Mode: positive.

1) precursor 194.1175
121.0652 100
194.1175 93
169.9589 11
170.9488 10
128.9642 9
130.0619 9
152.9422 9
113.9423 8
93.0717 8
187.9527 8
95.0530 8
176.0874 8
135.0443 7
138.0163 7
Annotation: Ion formula C11H16NO2+; adduct and structure open. Estimated probability 0.99. Retention time: 36 s.
Peaks:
- m/z 121.0652 C8H9O+
- m/z 135.0443 C8H7O2+
- m/z 194.1175 precursor

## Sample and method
Sample origin: Homo sapiens
Instrument: maXis impact HD
Sample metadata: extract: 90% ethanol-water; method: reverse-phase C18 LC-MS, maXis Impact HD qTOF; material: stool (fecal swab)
Title: American Gut Phase 1 - Metabolomics
